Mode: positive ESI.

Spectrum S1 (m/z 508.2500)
110.0710	100	C5H8N3+
508.2504	77	precursor
86.0962	19	C5H12N+
227.1144	13
70.0650	5	C4H8N+
111.0744	5
129.1019	5	C6H13N2O+
Ion formula C22H34N7O7+; adduct and structure open. Estimated probability 0.96. Retention 1.4 min.

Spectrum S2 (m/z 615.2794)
615.2783	100	precursor
247.1107	83
129.1015	39	C6H13N2O+
70.0647	34	C4H8N+
240.1344	22	C11H18N3O3+
181.0966	13	C9H13N2O2+
369.1766	11	C16H25N4O6+
150.0583	11	C5H12NO2S+
222.1235	11	C11H16N3O2+
248.1128	10
209.0911	10	C10H13N2O3+
84.0805	9	C5H10N+
286.1394	8	C12H20N3O5+
195.1127	7	C10H15N2O2+
351.1678	7	C13H27N4O5S+
205.0958	4	C11H13N2O2+
241.1371	4
249.1061	4
C26H43N6O9S+; most likely C26H42N6O9S as [M+H]+. No structure assigned. Class: Polypeptides. Estimated probability 0.96. Retention 1.5 min.
Chance of each structure for C26H42N6O9S [M+H]+: 0.21 CSCCC(NC(=O)C1CCCN1C(=O)C(CCC(=O)O)NC(=O)C(CCCCN)NC(=O)C1CCC(=O)N1)C(=O)O (in silico); 0.79 other

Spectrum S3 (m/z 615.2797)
615.2789	100	precursor
247.1104	81
129.1015	31	C6H13N2O+
70.0648	27	C4H8N+
240.1342	17	C11H18N3O3+
222.1227	12	C11H16N3O2+
150.0578	11	C5H12NO2S+
209.0920	10	C10H13N2O3+
181.0968	9	C9H13N2O2+
369.1771	9	C16H25N4O6+
286.1389	8	C12H20N3O5+
351.1651	8
248.1137	8
84.0802	7	C5H10N+
195.1118	6	C10H15N2O2+
205.0967	3	C11H13N2O2+
C26H43N6O9S+; most likely C26H42N6O9S as [M+H]+. No structure assigned. Class: Polypeptides. Estimated probability 0.96. Retention 1.5 min.
Chance of each structure for C26H42N6O9S [M+H]+: 0.21 CSCCC(NC(=O)C1CCCN1C(=O)C(CCC(=O)O)NC(=O)C(CCCCN)NC(=O)C1CCC(=O)N1)C(=O)O (in silico); 0.79 other

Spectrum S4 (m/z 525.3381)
244.1654	100	C11H22N3O3+
525.3389	96	precursor
341.2180	51	C16H29N4O4+
70.0648	33	C4H8N+
147.1126	22	C6H15N2O2+
86.0964	14	C5H12N+
157.1332	13	C8H17N2O+
183.1487	13
226.1541	11	C11H20N3O2+
342.2223	10
126.0547	10	C6H8NO2+
245.1694	10
129.1018	10	C6H13N2O+
84.0804	9	C5H10N+
217.1186	8
130.0847	6
98.0600	6	C5H8NO+
244.1285	5	C10H18N3O4+
213.1232	5	C10H17N2O3+
195.1132	4	C10H15N2O2+
C25H45N6O6+; most likely C25H44N6O6 as [M+H]+. No structure assigned. Class: Polypeptides. Estimated probability 0.99. Retention 1.5 min.
Chance of each structure for C25H44N6O6 [M+H]+: 0.12 CCC(C)C(NC(=O)C(C)N)C(=O)N1CCCC1C(=O)N1CCCC1C(=O)NC(CCCCN)C(=O)O (in silico); 0.07 CC(C)CC(NC(=O)C(C)N)C(=O)N1CCCC1C(=O)N1CCCC1C(=O)NC(CCCCN)C(=O)O (in silico); 0.81 other

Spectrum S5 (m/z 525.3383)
244.1648	100	C11H22N3O3+
525.3387	86	precursor
341.2172	56	C16H29N4O4+
70.0648	40	C4H8N+
147.1123	22	C6H15N2O2+
157.1327	21	C8H17N2O+
129.1016	15	C6H13N2O+
226.1543	14	C11H20N3O2+
86.0962	13	C5H12N+
126.0550	13	C6H8NO2+
245.1677	12
342.2200	10
84.0800	9	C5H10N+
98.0606	8	C5H8NO+
183.1484	6
130.0850	4
185.1286	4	C9H17N2O2+
110.0707	4	C5H8N3+
C25H45N6O6+; most likely C25H44N6O6 as [M+H]+. No structure assigned. Class: Polypeptides. Estimated probability 0.99. Retention 1.5 min.
Chance of each structure for C25H44N6O6 [M+H]+: 0.12 CCC(C)C(NC(=O)C(C)N)C(=O)N1CCCC1C(=O)N1CCCC1C(=O)NC(CCCCN)C(=O)O (in silico); 0.07 CC(C)CC(NC(=O)C(C)N)C(=O)N1CCCC1C(=O)N1CCCC1C(=O)NC(CCCCN)C(=O)O (in silico); 0.81 other

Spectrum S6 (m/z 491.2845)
229.1539	100
70.0649	25	C4H8N+
136.0752	22	C8H10NO+
230.1571	11
232.0611	9
263.1381	6	C14H19N2O3+
182.0438	6	C8H8NO4+
181.0971	5	C9H13N2O2+
Ion formula C25H39N4O6+; adduct and structure open. Estimated probability 0.99. Retention 1.5 min.

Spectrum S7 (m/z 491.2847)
229.1543	100
70.0650	30	C4H8N+
136.0750	22	C8H10NO+
232.0615	13
230.1569	10
263.1385	8	C14H19N2O3+
491.2849	5	precursor
181.0967	5	C9H13N2O2+
235.1444	5	C13H19N2O2+
182.0446	5	C8H8NO4+
72.0803	4	C4H10N+
C25H39N4O6+; most likely C25H38N4O6 as [M+H]+. No structure assigned. Estimated probability 0.99. Retention 1.6 min.
Chance of each structure for C25H38N4O6 [M+H]+: 0.14 tyrosyl-l-valyl-l-prolyl-l-leucine, CC(C)CC(NC(=O)C1CCCN1C(=O)C(NC(=O)C(N)Cc1ccc(O)cc1)C(C)C)C(=O)O; 0.04 CCC(C)C(NC(=O)C1CCCN1C(=O)C(NC(=O)C(N)Cc1ccc(O)cc1)C(C)C)C(=O)O (in silico); 0.82 other

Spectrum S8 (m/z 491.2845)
229.1536	100
136.0754	24	C8H10NO+
70.0647	23	C4H8N+
232.0616	14	C15H8N2O+•
230.1582	13
235.1441	6	C13H19N2O2+
263.1377	6	C14H19N2O3+
229.1005	6	C18H13+
181.0959	5	C9H13N2O2+
129.1018	4	C6H13N2O+
261.1243	4
Ion formula C25H39N4O6+; adduct and structure open. Estimated probability 0.99. Retention 1.6 min.

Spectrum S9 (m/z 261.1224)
261.1227	100	precursor
107.0487	60	C7H7O+ hydroxybenzyl
136.0754	48	C8H10NO+ tyrosine immonium
70.0650	22	C4H8N+ pyrrolinium (proline/pyrrolidine immonium)
154.0733	16	C7H10N2O2+•
155.0808	14	C7H11N2O2+
98.0597	12	C5H8NO+
113.0706	10	C5H9N2O+
120.0801	10
119.0490	8	C8H7O+
116.0700	6
91.0539	6	C7H7+ benzyl/tropylium
233.1274	5	C13H17N2O2+
108.0524	5
137.0783	4
147.0442	3	C9H7O2+
Neutral formula C14H16N2O3 ([M+H]+); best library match cyclo(tyrosyl-prolyl), SMILES O=C1C(Cc2ccc(O)cc2)N=C(O)C2CCCN12. Class: Organic acids and derivatives / Carboxylic acids and derivatives. Retention 1.6 min.

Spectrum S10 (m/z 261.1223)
261.1228	100	precursor
107.0488	61	C7H7O+ hydroxybenzyl
136.0755	53	C8H10NO+ tyrosine immonium
70.0649	24	C4H8N+ pyrrolinium (proline/pyrrolidine immonium)
154.0733	20	C7H10N2O2+•
120.0803	13
98.0596	12	C5H8NO+
155.0804	12	C7H11N2O2+
113.0709	10	C5H9N2O+
119.0491	9	C8H7O+
91.0540	7	C7H7+ benzyl/tropylium
116.0704	7
108.0525	5
137.0791	5
233.1282	5	C13H17N2O2+
147.0441	3	C9H7O2+
153.0653	3	C7H9N2O2+
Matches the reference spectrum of cyclo(tyrosyl-prolyl). Formula C14H16N2O3, ion [M+H]+, structure O=C1C(Cc2ccc(O)cc2)N=C(O)C2CCCN12. A positional isomer or stereoisomer could give the same spectrum. Retention 1.6 min.

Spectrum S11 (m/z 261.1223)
261.1225	100	precursor
107.0488	61	C7H7O+ hydroxybenzyl
136.0751	44	C8H10NO+ tyrosine immonium
70.0648	21	C4H8N+ pyrrolinium (proline/pyrrolidine immonium)
154.0733	19	C7H10N2O2+•
120.0804	13
98.0598	12	C5H8NO+
155.0806	11	C7H11N2O2+
113.0705	9	C5H9N2O+
119.0487	7	C8H7O+
116.0702	7
91.0540	7	C7H7+ benzyl/tropylium
233.1277	5	C13H17N2O2+
137.0779	5
108.0521	4
147.0439	3	C9H7O2+
Putatively cyclo(tyrosyl-prolyl) (C14H16N2O3, [M+H]+): O=C1C(Cc2ccc(O)cc2)N=C(O)C2CCCN12. (Carboxylic acids and derivatives). Retention 1.6 min.

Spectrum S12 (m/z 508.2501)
110.0709	100	C5H8N3+
508.2508	78	precursor
86.0962	16	C5H12N+
227.1134	14	C9H15N4O3+
156.0763	5	C6H10N3O2+
111.0738	5
70.0651	4	C4H8N+
C22H34N7O7+; most likely C22H33N7O7 as [M+H]+. No structure assigned. Estimated probability 0.95. Retention 1.7 min.
Chance of each structure for C22H33N7O7 [M+H]+: 0.21 CCC(C)C(NC(=O)CNC(=O)C1CCC(=O)N1)C(=O)NC(Cc1cnc[nH]1)C(=O)NC(C)C(=O)O (in silico); 0.79 other

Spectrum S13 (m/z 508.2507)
110.0709	100	C5H8N3+
508.2512	83	precursor
227.1139	19	C9H15N4O3+
86.0960	14	C5H12N+
209.1021	6
229.1505	4
70.0651	4	C4H8N+
111.0735	4
Ion formula C22H34N7O7+; adduct and structure open. Class: Polypeptides. Estimated probability 0.96. Retention 1.7 min.

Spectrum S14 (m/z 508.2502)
110.0710	100	C5H8N3+
508.2502	74	precursor
227.1127	15
86.0961	14	C5H12N+
111.0730	9
209.1032	6	C9H13N4O2+
70.0651	6	C4H8N+
C22H34N7O7+; most likely C22H33N7O7 as [M+H]+. No structure assigned. Class: Polypeptides. Estimated probability 0.94. Retention 1.7 min.
Chance of each structure for C22H33N7O7 [M+H]+: 0.21 CCC(C)C(NC(=O)CNC(=O)C1CCC(=O)N1)C(=O)NC(Cc1cnc[nH]1)C(=O)NC(C)C(=O)O (in silico); 0.79 other

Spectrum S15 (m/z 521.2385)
261.1230	100	C14H17N2O3+
136.0757	14	C8H10NO+
262.1266	12
70.0646	5	C4H8N+
107.0489	5	C7H7O+
155.0802	4	C7H11N2O2+
Ion formula C28H33N4O6+; adduct and structure open. Class: Carboxylic acids and derivatives. Estimated probability 1.00. Retention 1.7 min.

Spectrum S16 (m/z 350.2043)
350.2050	100	precursor
138.0522	12	C5H9NNaO2+
253.1529	7	C11H22N2NaO3+
86.0960	6	C5H12N+
84.0806	5	C5H10N+
70.0654	4	C4H8N+
C16H29N3NaO4+; most likely C16H29N3O4 as [M+Na]+. No structure assigned. Estimated probability 0.98. Retention 1.7 min.
Chance of each structure for C16H29N3O4 [M+Na]+: 0.06 Ile-Val-Pro, CCC(C)C(N)C(=O)NC(C(=O)N1CCCC1C(=O)O)C(C)C; 0.05 Leu-Val-Pro, CC(C)CC(N)C(=O)NC(C(=O)N1CCCC1C(=O)O)C(C)C; 0.04 Val-Ile-Pro, CCC(C)C(NC(=O)C(N)C(C)C)C(=O)N1CCCC1C(=O)O; 0.85 other

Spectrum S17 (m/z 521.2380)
261.1230	100	C14H17N2O3+
262.1264	16
136.0754	15	C8H10NO+
70.0649	7	C4H8N+
107.0482	5	C7H7O+
155.0805	4	C7H11N2O2+
259.1153	4
Ion formula C28H33N4O6+; adduct and structure open. Class: Carboxylic acids and derivatives. Estimated probability 1.00. Retention 1.7 min.

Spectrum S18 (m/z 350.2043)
350.2047	100	precursor
253.1512	13	C11H22N2NaO3+
138.0521	12	C5H9NNaO2+
86.0967	8	C5H12N+
129.1022	6	C6H13N2O+
70.0641	5	C4H8N+
110.0706	4	C5H8N3+
C16H29N3NaO4+; most likely C16H29N3O4 as [M+Na]+. No structure assigned. Class: Carboxylic acids and derivatives. Estimated probability 0.92. Retention 1.8 min.
Chance of each structure for C16H29N3O4 [M+Na]+: 0.22 Val-Leu-Pro, CC(C)CC(NC(=O)C(N)C(C)C)C(=O)N1CCCC1C(=O)O; 0.14 Val-Ile-Pro, CCC(C)C(NC(=O)C(N)C(C)C)C(=O)N1CCCC1C(=O)O; 0.64 other

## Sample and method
Instrument: impact
Extract: solid-phase extraction
Medium: LB
Time: 48 h
Run type: medium control
Title: Burkholderia trimethoprim LB
